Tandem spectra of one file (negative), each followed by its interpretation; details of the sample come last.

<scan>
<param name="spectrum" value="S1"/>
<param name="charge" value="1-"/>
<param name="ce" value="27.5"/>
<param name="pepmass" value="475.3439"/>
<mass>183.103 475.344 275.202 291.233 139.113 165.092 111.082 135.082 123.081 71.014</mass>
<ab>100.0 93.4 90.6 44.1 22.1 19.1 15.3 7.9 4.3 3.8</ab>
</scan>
The ion is C29H47O5-. Estimated probability 0.97.
Peak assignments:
- m/z 475.344 precursor
- m/z 291.233 C19H31O2- (C10H16O3 lost)
- m/z 275.202 C18H27O2-
- m/z 183.103 C10H15O3-
- m/z 165.092 C10H13O2-
- m/z 139.113 C9H15O-
- m/z 135.082 C9H11O-
- m/z 123.081 C8H11O-
- m/z 111.082 C7H11O-

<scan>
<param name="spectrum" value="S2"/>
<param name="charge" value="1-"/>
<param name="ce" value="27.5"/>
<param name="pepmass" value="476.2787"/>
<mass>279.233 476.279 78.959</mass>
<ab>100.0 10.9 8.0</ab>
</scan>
lysophosphatidylethanolamine; LPE 18:2; C23H44NO7P; [M-H]-.
Peak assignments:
- m/z 476.279 precursor
- m/z 279.233 C18H31O2- (C5H12NO5P lost)
- m/z 78.959 O3P-

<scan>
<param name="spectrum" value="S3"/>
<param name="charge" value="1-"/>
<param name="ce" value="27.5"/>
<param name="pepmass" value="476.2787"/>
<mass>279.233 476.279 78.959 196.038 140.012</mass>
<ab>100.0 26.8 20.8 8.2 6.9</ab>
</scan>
LPE 18:2, C23H44NO7P, [M-H]-; lysophosphatidylethanolamine by its class-specific fragments.
Peak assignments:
- m/z 476.279 precursor
- m/z 279.233 C18H31O2- (C5H12NO5P lost)
- m/z 196.038 C5H11NO5P-
- m/z 140.012 C2H7NO4P-
- m/z 78.959 O3P-

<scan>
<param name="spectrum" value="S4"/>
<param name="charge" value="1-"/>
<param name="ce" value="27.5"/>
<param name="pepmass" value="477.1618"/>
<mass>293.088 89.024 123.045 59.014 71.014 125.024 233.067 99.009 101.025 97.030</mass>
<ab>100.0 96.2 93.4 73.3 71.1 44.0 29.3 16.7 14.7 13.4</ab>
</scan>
The ion is C20H29O13-. Estimated probability 1.00.
Peak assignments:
- m/z 293.088 C11H17O9- (C9H12O4 lost)
- m/z 233.067 C9H13O7-
- m/z 125.024 C6H5O3-
- m/z 123.045 C7H7O2-
- m/z 101.025 C4H5O3-
- m/z 99.009 C4H3O3-
- m/z 97.030 C5H5O2-
- m/z 89.024 C3H5O3-
- m/z 71.014 C3H3O2-
- m/z 59.014 C2H3O2-

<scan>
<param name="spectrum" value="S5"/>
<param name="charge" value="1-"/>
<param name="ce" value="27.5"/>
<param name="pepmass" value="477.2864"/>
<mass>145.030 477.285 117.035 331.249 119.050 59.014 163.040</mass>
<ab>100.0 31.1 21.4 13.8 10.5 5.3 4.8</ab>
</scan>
Likely formula C27H42O7 ([M-H]-, ion C27H41O7-). Class: Cinnamic acids and derivatives. Estimated probability 0.99.
Peak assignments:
- m/z 477.285 precursor
- m/z 331.249 C18H35O5- (C9H6O2 lost)
- m/z 163.040 C9H7O3-
- m/z 145.030 C9H5O2-
- m/z 119.050 C8H7O-
- m/z 117.035 C8H5O-
- m/z 59.014 C2H3O2-
Structure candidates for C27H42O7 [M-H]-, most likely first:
- O=C(C=Cc1ccc(O)cc1)OCCCCCCCCCCCCCCC(=O)OCC(O)CO (in silico): 0.15
- not listed: 0.85

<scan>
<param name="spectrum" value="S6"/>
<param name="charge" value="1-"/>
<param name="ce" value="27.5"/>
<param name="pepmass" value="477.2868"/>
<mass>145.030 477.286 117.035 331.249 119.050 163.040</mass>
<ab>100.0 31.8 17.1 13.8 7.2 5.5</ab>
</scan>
Likely formula C27H42O7 ([M-H]-, ion C27H41O7-). Class: Cinnamic acids and derivatives. Estimated probability 0.99.
Peak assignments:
- m/z 477.286 precursor
- m/z 331.249 C18H35O5- (C9H6O2 lost)
- m/z 163.040 C9H7O3-
- m/z 145.030 C9H5O2-
- m/z 119.050 C8H7O-
- m/z 117.035 C8H5O-
Structure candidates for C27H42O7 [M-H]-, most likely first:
- O=C(C=Cc1ccc(O)cc1)OCCCCCCCCCCCCCCC(=O)OCC(O)CO (in silico): 0.15
- not listed: 0.85

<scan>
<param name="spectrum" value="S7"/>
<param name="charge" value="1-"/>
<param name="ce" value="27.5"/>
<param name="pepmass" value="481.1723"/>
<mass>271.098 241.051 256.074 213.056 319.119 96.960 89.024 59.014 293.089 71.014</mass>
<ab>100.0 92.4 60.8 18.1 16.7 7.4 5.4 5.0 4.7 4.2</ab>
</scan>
Likely formula C23H30O11 ([M-H]-, ion C23H29O11-). Estimated probability 0.91.
Peak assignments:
- m/z 319.119 C17H19O6- (C6H10O5 lost)
- m/z 293.089 C11H17O9- (C12H12O2 lost)
- m/z 271.098 C16H15O4-
- m/z 256.074 C15H12O4-•
- m/z 241.051 C14H9O4-
- m/z 213.056 C13H9O3-
- m/z 89.024 C3H5O3-
- m/z 71.014 C3H3O2-
- m/z 59.014 C2H3O2-
Structure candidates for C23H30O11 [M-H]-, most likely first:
- COc1cc(C(CO)C(O)c2ccc(OC3OC(CO)C(O)C(O)C3O)c(OC)c2)ccc1O: 0.19
- COc1cc(C(O)C(CO)c2ccc(OC3OC(CO)C(O)C(O)C3O)c(OC)c2)ccc1O (in silico): 0.07
- not listed: 0.74

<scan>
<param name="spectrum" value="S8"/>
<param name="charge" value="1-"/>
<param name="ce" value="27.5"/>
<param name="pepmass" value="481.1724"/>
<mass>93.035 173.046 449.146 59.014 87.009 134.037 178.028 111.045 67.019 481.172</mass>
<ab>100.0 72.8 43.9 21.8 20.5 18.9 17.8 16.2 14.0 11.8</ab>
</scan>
Likely formula C23H30O11 ([M-H]-, ion C23H29O11-). Estimated probability 0.94.
Peak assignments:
- m/z 481.172 precursor
- m/z 449.146 C22H25O10- (CH4O lost)
- m/z 178.028 C9H6O4-•
- m/z 173.046 C7H9O5-
- m/z 134.037 C8H6O2-•
- m/z 111.045 C6H7O2-
- m/z 93.035 C6H5O-
- m/z 87.009 C3H3O3-
- m/z 67.019 C4H3O-
- m/z 59.014 C2H3O2-

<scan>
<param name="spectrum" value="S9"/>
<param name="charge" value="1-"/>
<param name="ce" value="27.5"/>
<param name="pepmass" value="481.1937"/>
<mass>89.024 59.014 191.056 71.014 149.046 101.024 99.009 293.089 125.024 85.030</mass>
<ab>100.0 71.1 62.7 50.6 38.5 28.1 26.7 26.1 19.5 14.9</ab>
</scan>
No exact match. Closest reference: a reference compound, CC(=CCOC1OC(COC2OCC(O)(CO)C2O)C(O)C(O)C1O)C(C)(C)O ([M+HCOO]- 469.1927), shifted by +12.0000 (+C). So [M+HCOO]- of C19H32O11. The formula is firmer than the structure.
Peak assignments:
- m/z 293.089 C11H17O9- (C9H16O4 lost)
- m/z 191.056 C7H11O6-
- m/z 149.046 C5H9O5-
- m/z 125.024 C6H5O3-
- m/z 101.024 C4H5O3-
- m/z 99.009 C4H3O3-
- m/z 89.024 C3H5O3-
- m/z 85.030 C4H5O2-
- m/z 71.014 C3H3O2-
- m/z 59.014 C2H3O2-

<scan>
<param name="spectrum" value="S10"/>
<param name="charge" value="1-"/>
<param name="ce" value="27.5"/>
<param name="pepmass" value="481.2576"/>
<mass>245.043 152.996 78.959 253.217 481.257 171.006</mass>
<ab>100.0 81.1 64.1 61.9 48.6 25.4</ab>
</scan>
Lipid: LPG 16:1 (C22H43O9P, [M-H]-). The chain is known only by its carbons and double bonds.
Peak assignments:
- m/z 481.257 precursor
- m/z 253.217 C16H29O2-
- m/z 245.043 C6H14O8P-
- m/z 171.006 C3H8O6P-
- m/z 152.996 C3H6O5P-
- m/z 78.959 O3P-

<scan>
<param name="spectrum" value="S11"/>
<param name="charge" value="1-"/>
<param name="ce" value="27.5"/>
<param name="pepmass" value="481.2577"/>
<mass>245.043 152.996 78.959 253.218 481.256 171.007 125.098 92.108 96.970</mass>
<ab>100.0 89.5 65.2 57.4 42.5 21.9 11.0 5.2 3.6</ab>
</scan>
[M-H]- of LPG 16:1, C22H43O9P (rule-based lipid annotation).
Peak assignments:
- m/z 481.256 precursor
- m/z 253.218 C16H29O2-
- m/z 245.043 C6H14O8P-
- m/z 171.007 C3H8O6P-
- m/z 152.996 C3H6O5P-
- m/z 125.098 C8H13O-
- m/z 78.959 O3P-

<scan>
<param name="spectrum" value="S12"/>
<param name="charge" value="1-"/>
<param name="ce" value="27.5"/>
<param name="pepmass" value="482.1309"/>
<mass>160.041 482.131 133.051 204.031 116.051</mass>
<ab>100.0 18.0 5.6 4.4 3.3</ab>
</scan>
Likely formula C21H25NO12 ([M-H]-, ion C21H24NO12-). Estimated probability 0.97.
Peak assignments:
- m/z 482.131 precursor
- m/z 204.031 C10H6NO4-
- m/z 160.041 C9H6NO2-
- m/z 133.051 C5H9O4-

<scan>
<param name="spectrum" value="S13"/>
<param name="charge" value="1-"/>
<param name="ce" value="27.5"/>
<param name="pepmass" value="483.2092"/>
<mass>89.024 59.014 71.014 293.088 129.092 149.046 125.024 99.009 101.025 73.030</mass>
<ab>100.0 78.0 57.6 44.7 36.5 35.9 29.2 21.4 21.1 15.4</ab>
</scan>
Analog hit: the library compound | CC(=CCOC1OC(COC2OCC(O)(CO)C2O)C(O)C(O)C1O)C(C)(C)O | [M+HCOO]- | delta +14.0157 | +CH2. Formula C19H34O11, [M+HCOO]-. The formula is firmer than the structure.
Peak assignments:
- m/z 293.088 C11H17O9- (C9H18O4 lost)
- m/z 149.046 C5H9O5-
- m/z 125.024 C6H5O3-
- m/z 101.025 C4H5O3-
- m/z 99.009 C4H3O3-
- m/z 89.024 C3H5O3-
- m/z 73.030 C3H5O2-
- m/z 71.014 C3H3O2-
- m/z 59.014 C2H3O2-

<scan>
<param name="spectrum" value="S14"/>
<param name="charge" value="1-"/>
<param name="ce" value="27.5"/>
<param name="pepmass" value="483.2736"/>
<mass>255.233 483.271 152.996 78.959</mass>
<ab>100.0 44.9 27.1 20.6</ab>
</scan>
[M-H]- of LPG 16:0, C22H45O9P (rule-based lipid annotation). Branching and the place of the chain on the backbone are not determined.
Peak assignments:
- m/z 483.271 precursor
- m/z 255.233 C16H31O2-
- m/z 152.996 C3H6O5P-
- m/z 78.959 O3P-

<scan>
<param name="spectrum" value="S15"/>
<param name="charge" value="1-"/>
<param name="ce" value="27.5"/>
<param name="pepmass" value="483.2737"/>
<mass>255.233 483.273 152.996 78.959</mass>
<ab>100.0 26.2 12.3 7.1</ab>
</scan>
Level 3: LPG 16:0 | C22H45O9P | [M-H]-.
Peak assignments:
- m/z 483.273 precursor
- m/z 255.233 C16H31O2-
- m/z 152.996 C3H6O5P-
- m/z 78.959 O3P-

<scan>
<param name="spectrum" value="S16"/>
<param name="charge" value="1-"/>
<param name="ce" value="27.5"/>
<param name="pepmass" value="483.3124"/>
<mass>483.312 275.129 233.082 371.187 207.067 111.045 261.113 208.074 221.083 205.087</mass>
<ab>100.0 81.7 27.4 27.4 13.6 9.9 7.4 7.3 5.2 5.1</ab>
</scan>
Likely formula C30H44O5 ([M-H]-, ion C30H43O5-). Estimated probability 0.99.
Peak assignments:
- m/z 483.312 precursor
- m/z 371.187 C22H27O5- (C8H16 lost)
- m/z 275.129 C16H19O4-
- m/z 261.113 C15H17O4-
- m/z 233.082 C13H13O4-
- m/z 221.083 C12H13O4-
- m/z 207.067 C11H11O4-
- m/z 205.087 C12H13O3-
- m/z 111.045 C6H7O2-
Structure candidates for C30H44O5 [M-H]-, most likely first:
- C=C(C)C1CCC(C)(O)C1CC1=C(O)C(CC=C(C)C)(CC=C(C)C)C(=O)C(C(=O)C(C)C)=C1O: 0.13
- CC(C)=CCCC1(C)C(O)CC2(CC=C(C)C)C(=O)C1(C(=O)C(C)C)C(=O)C(CC=C(C)C)=C2O: 0.05
- CC(C)=CCC1(CC=C(C)C)C(=O)C(C(=O)C(C)C)=C(O)C(C2CC3(C(C)C)CCC2(C)O3)=C1O: 0.04
- C=C(C)C1CCC(C)(O)C(C2=C(O)C(CC=C(C)C)(CC=C(C)C)C(=O)C(C(=O)C(C)C)=C2O)C1: 0.03
- not listed: 0.75

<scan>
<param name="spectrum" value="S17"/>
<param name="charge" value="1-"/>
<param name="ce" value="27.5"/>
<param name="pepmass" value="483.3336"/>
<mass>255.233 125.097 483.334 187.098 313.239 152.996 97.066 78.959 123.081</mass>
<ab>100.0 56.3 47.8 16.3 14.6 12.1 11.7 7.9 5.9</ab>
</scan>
Likely formula C27H48O7 ([M-H]-, ion C27H47O7-). Estimated probability 0.97.
Peak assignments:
- m/z 483.334 precursor
- m/z 313.239 C18H33O4- (C9H14O3 lost)
- m/z 255.233 C16H31O2-
- m/z 187.098 C9H15O4-
- m/z 125.097 C8H13O-
- m/z 123.081 C8H11O-
- m/z 97.066 C6H9O-
Structure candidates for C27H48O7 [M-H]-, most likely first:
- O=C(O)CCCCCCCCCCCCCCCCC(=O)OC(=O)CCCCCCCC(=O)O (in silico): 0.12
- not listed: 0.88

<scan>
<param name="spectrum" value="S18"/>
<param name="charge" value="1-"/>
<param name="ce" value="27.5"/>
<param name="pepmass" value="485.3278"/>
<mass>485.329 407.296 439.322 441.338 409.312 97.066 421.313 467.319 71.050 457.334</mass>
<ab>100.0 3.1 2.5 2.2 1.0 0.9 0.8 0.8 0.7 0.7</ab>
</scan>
The ion is C30H45O5-. Class: Prenol lipids. Estimated probability 0.99.
Peak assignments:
- m/z 485.329 precursor
- m/z 441.338 C29H45O3- (CO2 lost)
- m/z 439.322 C29H43O3- (CH2O2 lost)
- m/z 409.312 C28H41O2- (C2H4O3 lost)
- m/z 407.296 C28H39O2- (C2H6O3 lost)
- m/z 97.066 C6H9O-
- m/z 71.050 C4H7O-

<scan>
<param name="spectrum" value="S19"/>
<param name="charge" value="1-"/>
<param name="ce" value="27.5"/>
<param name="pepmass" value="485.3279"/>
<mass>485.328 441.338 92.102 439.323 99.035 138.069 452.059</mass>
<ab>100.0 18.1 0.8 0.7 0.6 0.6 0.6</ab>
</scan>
The ion is C30H45O5-. Estimated probability 0.93.
Peak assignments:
- m/z 485.328 precursor
- m/z 441.338 C29H45O3- (CO2 lost)

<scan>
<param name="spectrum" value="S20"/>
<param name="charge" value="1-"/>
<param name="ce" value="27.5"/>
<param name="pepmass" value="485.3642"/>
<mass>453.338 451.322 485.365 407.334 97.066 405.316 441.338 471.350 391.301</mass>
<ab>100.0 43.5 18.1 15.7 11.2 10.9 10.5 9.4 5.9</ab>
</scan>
Likely formula C31H50O4 ([M-H]-, ion C31H49O4-). Estimated probability 0.99.
Peak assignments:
- m/z 485.365 precursor
- m/z 471.350 C30H47O4- (CH2 lost)
- m/z 453.338 C30H45O3- (CH4O lost)
- m/z 451.322 C30H43O3- (CH6O lost)
- m/z 441.338 C29H45O3- (C2H4O lost)
- m/z 405.316 C29H41O- (C2H8O3 lost)
- m/z 391.301 C28H39O- (C3H10O3 lost)
- m/z 97.066 C6H9O-

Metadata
Study organism: Crataegus pinnatifida
Mass spectrometer: Q Exactive
Study: Reference metabolome of Crataegus pinnatifida, several tissues, redundant spectra removed
